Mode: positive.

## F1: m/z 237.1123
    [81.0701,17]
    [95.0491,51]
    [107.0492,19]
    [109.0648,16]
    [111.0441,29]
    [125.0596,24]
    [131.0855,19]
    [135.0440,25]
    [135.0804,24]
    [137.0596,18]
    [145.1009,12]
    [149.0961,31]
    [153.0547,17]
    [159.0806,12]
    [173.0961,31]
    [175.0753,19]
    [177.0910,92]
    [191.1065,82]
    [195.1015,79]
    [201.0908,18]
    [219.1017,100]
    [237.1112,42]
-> Composition C13H17O4+; not identified further. tR 4.7 min.
Fragment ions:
m/z 81.0701 C6H9+ (C7H8O4 lost)
m/z 95.0491 C6H7O+ (C7H10O3 lost)
m/z 107.0492 C7H7O+ (C6H10O3 lost)
m/z 109.0648 C7H9O+ (C6H8O3 lost)
m/z 111.0441 C6H7O2+ (C7H10O2 lost)
m/z 125.0596 C7H9O2+ (C6H8O2 lost)
m/z 131.0855 C10H11+ (C3H6O4 lost)
m/z 135.0440 C8H7O2+ (C5H10O2 lost)
m/z 135.0804 C9H11O+ (C4H6O3 lost)
m/z 137.0596 C8H9O2+ (C5H8O2 lost)
m/z 145.1009 C11H13+ (C2H4O4 lost)
m/z 149.0961 C10H13O+ (C3H4O3 lost)
m/z 153.0547 C8H9O3+ (C5H8O lost)
m/z 159.0806 C11H11O+ (C2H6O3 lost)
m/z 173.0961 C12H13O+ (CH2O2 + H2O lost)
m/z 175.0753 C11H11O2+ (C2H6O2 lost)
m/z 177.0910 C11H13O2+ (C2H4O2 lost)
m/z 191.1065 C12H15O2+ (CH2O2 lost)
m/z 195.1015 C11H15O3+ (C2H2O lost)
m/z 201.0908 C13H13O2+ (2 H2O lost)
m/z 219.1017 C13H15O3+ (H2O lost)
m/z 237.1112 precursor

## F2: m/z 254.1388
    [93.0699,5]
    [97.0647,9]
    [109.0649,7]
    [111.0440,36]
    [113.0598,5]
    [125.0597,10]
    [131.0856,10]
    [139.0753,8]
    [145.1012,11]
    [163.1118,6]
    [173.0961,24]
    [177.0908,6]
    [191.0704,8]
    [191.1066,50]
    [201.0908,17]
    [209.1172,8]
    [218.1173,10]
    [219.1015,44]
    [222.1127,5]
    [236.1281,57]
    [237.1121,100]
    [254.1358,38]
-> Level 3: related to the [M+H]+ ion of Cycloheximide, CC1CC(C)C(=O)C(C(O)CC2CC(=O)NC(=O)C2)C1, with -C2H4 (-28.0313 Da). 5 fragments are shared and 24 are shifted. Ion C13H20NO4+, neutral C13H19NO4. The link is tentative. tR 4.8 min.
Fragment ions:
m/z 93.0699 C7H9+ (C6H11NO4 lost)
m/z 97.0647 C6H9O+ (C7H11NO3 lost)
m/z 131.0856 C10H11+ (C3H9NO4 lost)
m/z 145.1012 C11H13+ (C2H7NO4 lost)
m/z 163.1118 C11H15O+ (C2H5NO3 lost)
m/z 173.0961 C12H13O+ (CH7NO3 lost)
m/z 177.0908 C11H13O2+ (C2H7NO2 lost)
m/z 191.1066 C12H15O2+ (CH5NO2 lost)
m/z 201.0908 C13H13O2+ (2 H2O + NH3 lost)
m/z 209.1172 C12H17O3+ (CH3NO lost)
m/z 218.1173 C13H16NO2+ (2 H2O lost)
m/z 219.1015 C13H15O3+ (H2O + NH3 lost)
m/z 236.1281 C13H18NO3+ (H2O lost)
m/z 237.1121 C13H17O4+ (NH3 lost)
m/z 254.1358 precursor

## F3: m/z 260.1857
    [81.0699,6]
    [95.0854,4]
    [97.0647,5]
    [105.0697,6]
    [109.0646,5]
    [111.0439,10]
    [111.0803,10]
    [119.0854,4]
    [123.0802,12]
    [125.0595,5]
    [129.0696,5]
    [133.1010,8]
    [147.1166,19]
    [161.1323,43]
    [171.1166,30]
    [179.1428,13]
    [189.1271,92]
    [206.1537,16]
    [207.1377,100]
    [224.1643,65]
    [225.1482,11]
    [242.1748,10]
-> Composition C13H26NO4+; not identified further. tR 4.8 min.
Fragment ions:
m/z 81.0699 C6H9+ (C7H17NO4 lost)
m/z 95.0854 C7H11+ (C6H15NO4 lost)
m/z 97.0647 C6H9O+ (C7H17NO3 lost)
m/z 105.0697 C8H9+ (C5H17NO4 lost)
m/z 109.0646 C7H9O+ (C6H17NO3 lost)
m/z 111.0439 C6H7O2+ (C7H19NO2 lost)
m/z 111.0803 C7H11O+ (C6H15NO3 lost)
m/z 119.0854 C9H11+ (C4H15NO4 lost)
m/z 123.0802 C8H11O+ (C5H15NO3 lost)
m/z 125.0595 C7H9O2+ (C6H17NO2 lost)
m/z 129.0696 C10H9+ (C3H17NO4 lost)
m/z 133.1010 C10H13+ (C3H13NO4 lost)
m/z 147.1166 C11H15+ (C2H11NO4 lost)
m/z 161.1323 C12H17+ (CH9NO4 lost)
m/z 171.1166 C13H15+ (H11NO4 lost)
m/z 179.1428 C12H19O+ (CH7NO3 lost)
m/z 189.1271 C13H17O+ (H9NO3 lost)
m/z 206.1537 C13H20NO+ (3 H2O lost)
m/z 207.1377 C13H19O2+ (2 H2O + NH3 lost)
m/z 224.1643 C13H22NO2+ (2 H2O lost)
m/z 225.1482 C13H21O3+ (H2O + NH3 lost)
m/z 242.1748 C13H24NO3+ (H2O lost)

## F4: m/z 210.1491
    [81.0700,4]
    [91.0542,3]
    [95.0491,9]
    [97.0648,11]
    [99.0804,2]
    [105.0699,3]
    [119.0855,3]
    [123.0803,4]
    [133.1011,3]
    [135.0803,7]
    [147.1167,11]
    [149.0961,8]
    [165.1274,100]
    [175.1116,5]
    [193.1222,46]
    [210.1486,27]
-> Composition C12H20NO2+; not identified further. May be an in-source fragment. tR 4.9 min.
Fragment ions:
m/z 95.0491 C6H7O+ (C6H13NO lost)
m/z 97.0648 C6H9O+ (C6H11NO lost)
m/z 135.0803 C9H11O+ (C3H9NO lost)
m/z 147.1167 C11H15+ (CH5NO2 lost)
m/z 149.0961 C10H13O+ (C2H7NO lost)
m/z 165.1274 C11H17O+ (CH3NO lost)
m/z 175.1116 C12H15O+ (H2O + NH3 lost)
m/z 193.1222 C12H17O2+ (NH3 lost)
m/z 210.1486 precursor

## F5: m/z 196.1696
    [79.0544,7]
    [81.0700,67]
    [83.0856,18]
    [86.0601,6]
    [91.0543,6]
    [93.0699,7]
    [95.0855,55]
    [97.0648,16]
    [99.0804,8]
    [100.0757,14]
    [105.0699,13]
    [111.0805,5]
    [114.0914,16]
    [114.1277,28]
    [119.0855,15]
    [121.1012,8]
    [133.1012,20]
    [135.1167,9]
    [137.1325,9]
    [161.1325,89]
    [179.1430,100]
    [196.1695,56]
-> Composition C12H22NO+; not identified further. tR 4.9 min.
Fragment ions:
m/z 79.0544 C6H7+ (C6H15NO lost)
m/z 81.0700 C6H9+ (C6H13NO lost)
m/z 83.0856 C6H11+ (C6H11NO lost)
m/z 86.0601 C4H8NO+ (C8H14 lost)
m/z 91.0543 C7H7+ (C5H15NO lost)
m/z 93.0699 C7H9+ (C5H13NO lost)
m/z 95.0855 C7H11+ (C5H11NO lost)
m/z 97.0648 C6H9O+ (C6H13N lost)
m/z 99.0804 C6H11O+ (C6H11N lost)
m/z 100.0757 C5H10NO+ (C7H12 lost)
m/z 105.0699 C8H9+ (C4H13NO lost)
m/z 111.0805 C7H11O+ (C5H11N lost)
m/z 114.0914 C6H12NO+ (C6H10 lost)
m/z 114.1277 C7H16N+ (C5H6O lost)
m/z 119.0855 C9H11+ (C3H11NO lost)
m/z 133.1012 C10H13+ (C2H9NO lost)
m/z 135.1167 C10H15+ (C2H7NO lost)
m/z 137.1325 C10H17+ (C2H5NO lost)
m/z 161.1325 C12H17+ (H2O + NH3 lost)
m/z 179.1430 C12H19O+ (NH3 lost)
m/z 196.1695 precursor

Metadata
Source given for the study: environmental samples
Mass spectrometer: Q Exactive
Preparation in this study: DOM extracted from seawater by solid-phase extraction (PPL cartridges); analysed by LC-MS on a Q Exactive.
Extract: solid-phase extraction (PPL)
Setting: coral reef
Material: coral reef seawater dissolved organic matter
Method: Q Exactive LC-MS
Study: DOM - Curacao Coral Reef
Keywords: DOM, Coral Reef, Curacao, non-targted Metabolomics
